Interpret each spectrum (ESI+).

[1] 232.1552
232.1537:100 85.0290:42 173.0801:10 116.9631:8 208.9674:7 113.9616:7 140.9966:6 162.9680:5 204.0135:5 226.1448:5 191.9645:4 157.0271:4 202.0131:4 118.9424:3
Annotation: The ion is C11H22NO4+. (p = 0.94). RT = 93 s.
Fragment ions: 232.1537 = C11H22NO4+ (precursor); 173.0801 = C8H13O4+ loss of C3H9N; 85.0290 = C4H5O2+ loss of C7H17NO2

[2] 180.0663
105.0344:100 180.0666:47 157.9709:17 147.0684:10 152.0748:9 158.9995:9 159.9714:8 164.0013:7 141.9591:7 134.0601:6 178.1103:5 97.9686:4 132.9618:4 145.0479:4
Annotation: The ion is C9H10NO3+. (p = 0.96). RT = 105 s.
Fragment ions: 180.0666 = C9H10NO3+ (precursor); 134.0601 = C8H8NO+ loss of CH2O2; 105.0344 = C7H5O+ loss of C2H5NO2

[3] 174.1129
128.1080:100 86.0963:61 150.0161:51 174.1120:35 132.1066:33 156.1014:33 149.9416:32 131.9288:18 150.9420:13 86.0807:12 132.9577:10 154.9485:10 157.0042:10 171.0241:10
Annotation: Likely formula C8H15NO3 ([M+H]+, ion C8H16NO3+). Likely class: Carboxylic acids and derivatives. (p = 0.93). RT = 117 s.
Fragment ions: 174.1120 = C8H16NO3+ (precursor); 156.1014 = C8H14NO2+ loss of H2O; 128.1080 = C7H14NO+ loss of CH2O2; 86.0963 = C5H12N+ loss of C3H4O3
Structure candidates for C8H15NO3 [M+H]+, most likely first: N-acetyl-l-leucine, CC(=O)NC(CC(C)C)C(=O)O 0.29; N-Acetyl-allo-isoleucine, CCC(C)C(NC(C)=O)C(=O)O 0.18; none of these 0.53

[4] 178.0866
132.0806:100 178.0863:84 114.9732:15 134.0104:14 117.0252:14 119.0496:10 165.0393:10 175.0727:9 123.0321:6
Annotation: Likely formula C10H11NO2 ([M+H]+, ion C10H12NO2+). (p = 0.90). RT = 129 s.
Fragment ions: 178.0863 = C10H12NO2+ (precursor); 132.0806 = C9H10N+ loss of CH2O2; 119.0496 = C8H7O+ loss of C2H5NO
Structure candidates for C10H11NO2 [M+H]+, most likely first: 1,2,3,4-Tetrahydroisoquinoline-3-carboxylic acid, O=C(O)C1Cc2ccccc2CN1 0.14; none of these 0.86

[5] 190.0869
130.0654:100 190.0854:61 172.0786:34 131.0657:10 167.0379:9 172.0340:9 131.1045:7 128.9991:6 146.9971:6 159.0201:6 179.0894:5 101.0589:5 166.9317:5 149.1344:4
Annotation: Likely formula C11H11NO2 ([M+H]+, ion C11H12NO2+). Likely class: Indoles and derivatives. (p = 0.92). RT = 145 s.
Fragment ions: 190.0854 = C11H12NO2+ (precursor); 130.0654 = C9H8N+ loss of C2H4O2; 101.0589 = C5H9O2+ loss of C6H3N
Structure candidates for C11H11NO2 [M+H]+, most likely first: Indole-3-propionic acid, O=C(O)CCc1c[nH]c2ccccc12 0.39; none of these 0.61

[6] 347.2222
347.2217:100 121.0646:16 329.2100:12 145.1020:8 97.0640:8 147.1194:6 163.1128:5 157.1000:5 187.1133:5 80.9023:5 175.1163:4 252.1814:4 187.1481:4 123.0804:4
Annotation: The ion is C21H31O4+. Likely class: Steroids and steroid derivatives. (p = 1.00). RT = 160 s.
Fragment ions: 347.2217 = C21H31O4+ (precursor); 329.2100 = C21H29O3+ loss of H2O; 187.1481 = C14H19+ loss of C7H12O4; 187.1133 = C13H15O+ loss of C8H16O3; 163.1128 = C11H15O+ loss of C10H16O3; 145.1020 = C11H13+; 123.0804 = C8H11O+; 121.0646 = C8H9O+; 97.0640 = C6H9O+
Structure candidates for C21H30O4 [M+H]+, most likely first: 21-Deoxycortisol, CC(=O)C1(O)CCC2C3CCC4=CC(=O)CCC4(C)C3C(O)CC21C 0.07; 11alpha,15alpha-Dihydroxypregn-4-ene-3,20-dione, CC(=O)C1CC(O)C2C3CCC4=CC(=O)CCC4(C)C3C(O)CC12C 0.05; none of these 0.88

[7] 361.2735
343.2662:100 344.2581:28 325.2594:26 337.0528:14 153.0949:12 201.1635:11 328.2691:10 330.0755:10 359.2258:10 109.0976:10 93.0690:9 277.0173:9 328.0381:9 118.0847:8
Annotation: The ion is C23H37O3+. (p = 0.96). RT = 194 s.
Fragment ions: 343.2662 = C23H35O2+ loss of H2O; 201.1635 = C15H21+ loss of C8H16O3; 93.0690 = C7H9+

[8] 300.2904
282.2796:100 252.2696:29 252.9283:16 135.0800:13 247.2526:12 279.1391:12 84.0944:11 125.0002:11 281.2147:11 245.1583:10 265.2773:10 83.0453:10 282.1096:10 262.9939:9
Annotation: The ion is C18H38NO2+. (p = 1.00). RT = 214 s.
Fragment ions: 282.2796 = C18H36NO+ loss of H2O; 252.2696 = C17H34N+ loss of CH4O2

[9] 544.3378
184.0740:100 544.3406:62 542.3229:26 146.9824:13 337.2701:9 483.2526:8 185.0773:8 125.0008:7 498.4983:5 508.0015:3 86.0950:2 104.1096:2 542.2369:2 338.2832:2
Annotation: [M+H]+ of LPC 20:4, C28H50NO7P. (p = 0.90). RT = 224 s.
Fragment ions: 544.3406 = C28H51NO7P+ (precursor); 184.0740 = C5H15NO4P+; 125.0008 = C2H6O4P+

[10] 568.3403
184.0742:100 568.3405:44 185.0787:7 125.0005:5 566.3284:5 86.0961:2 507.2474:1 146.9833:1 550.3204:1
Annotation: The ion is C30H51NO7P+. (p = 0.99). RT = 225 s.
Fragment ions: 568.3405 = C30H51NO7P+ (precursor); 184.0742 = C5H15NO4P+; 125.0005 = C2H6O4P+

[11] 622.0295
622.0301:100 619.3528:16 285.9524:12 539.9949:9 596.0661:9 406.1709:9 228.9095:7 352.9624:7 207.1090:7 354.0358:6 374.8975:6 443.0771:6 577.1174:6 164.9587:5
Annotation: Not annotated. RT = 260 s

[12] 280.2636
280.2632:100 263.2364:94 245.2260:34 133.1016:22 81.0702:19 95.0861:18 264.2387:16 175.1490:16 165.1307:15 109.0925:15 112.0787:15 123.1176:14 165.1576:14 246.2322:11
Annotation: The ion is C18H34NO+. Likely class: Fatty Acyls. (p = 0.99). RT = 334 s.
Fragment ions: 280.2632 = C18H34NO+ (precursor); 263.2364 = C18H31O+ loss of NH3; 245.2260 = C18H29+ loss of H2O + NH3; 133.1016 = C10H13+ loss of C8H21NO; 123.1176 = C9H15+ loss of C9H19NO; 95.0861 = C7H11+ loss of C11H23NO; 81.0702 = C6H9+ loss of C12H25NO

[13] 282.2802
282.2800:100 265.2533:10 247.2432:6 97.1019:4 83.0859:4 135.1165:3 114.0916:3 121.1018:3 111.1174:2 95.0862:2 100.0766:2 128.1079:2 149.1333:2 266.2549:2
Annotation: [M+H]+ of FA 18:1 amide, C18H35NO; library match, given at the level the spectrum supports. Belongs to fatty acid amide. RT = 387 s.
Fragment ions: 282.2800 = C18H36NO+ (precursor); 265.2533 = C18H33O+ loss of NH3; 247.2432 = C18H31+ loss of H2O + NH3; 149.1333 = C11H17+ loss of C7H19NO; 135.1165 = C10H15+ loss of C8H21NO; 128.1079 = C7H14NO+ loss of C11H22; 121.1018 = C9H13+ loss of C9H23NO; 114.0916 = C6H12NO+ loss of C12H24; 111.1174 = C8H15+ loss of C10H21NO; 100.0766 = C5H10NO+ loss of C13H26; 97.1019 = C7H13+ loss of C11H23NO; 95.0862 = C7H11+ loss of C11H25NO; 83.0859 = C6H11+ loss of C12H25NO

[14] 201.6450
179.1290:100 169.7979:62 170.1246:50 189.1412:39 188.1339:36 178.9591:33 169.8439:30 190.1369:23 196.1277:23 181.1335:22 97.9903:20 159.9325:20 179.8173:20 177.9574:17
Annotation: No confident match or formula. RT = 392 s

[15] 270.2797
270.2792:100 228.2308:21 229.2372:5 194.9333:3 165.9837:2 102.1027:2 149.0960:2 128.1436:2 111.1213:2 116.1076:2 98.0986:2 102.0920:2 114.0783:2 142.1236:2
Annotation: Likely formula C17H35NO ([M+H]+, ion C17H36NO+). (p = 0.91). RT = 398 s.
Fragment ions: 270.2792 = C17H36NO+ (precursor); 228.2308 = C14H30NO+ loss of C3H6; 142.1236 = C8H16NO+ loss of C9H20; 128.1436 = C8H18N+ loss of C9H18O; 116.1076 = C6H14NO+ loss of C11H22; 102.0920 = C5H12NO+ loss of C12H24
Structure candidates for C17H35NO [M+H]+, most likely first: N-dodecylpentanamide, CCCCCCCCCCCCNC(=O)CCCC 0.07; N-propyltetradecanamide, CCCCCCCCCCCCCC(=O)NCCC 0.03; none of these 0.90

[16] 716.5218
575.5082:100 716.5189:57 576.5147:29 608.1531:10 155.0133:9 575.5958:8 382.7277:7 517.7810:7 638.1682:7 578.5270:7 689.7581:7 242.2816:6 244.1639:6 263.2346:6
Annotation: [M+H]+ of PE 34:2, C39H74NO8P (rule-based lipid annotation). RT = 700 s.
Fragment ions: 716.5189 = C39H75NO8P+ (precursor); 576.5147 = C33H71NO4P+ loss of C6H4O4; 575.5082 = C37H67O4+ loss of C2H8NO4P

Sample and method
Species: Mus musculus
Mass spectrometer: maXis
Sample: treatment: saline, no Streptococcus; material: serum
Dataset: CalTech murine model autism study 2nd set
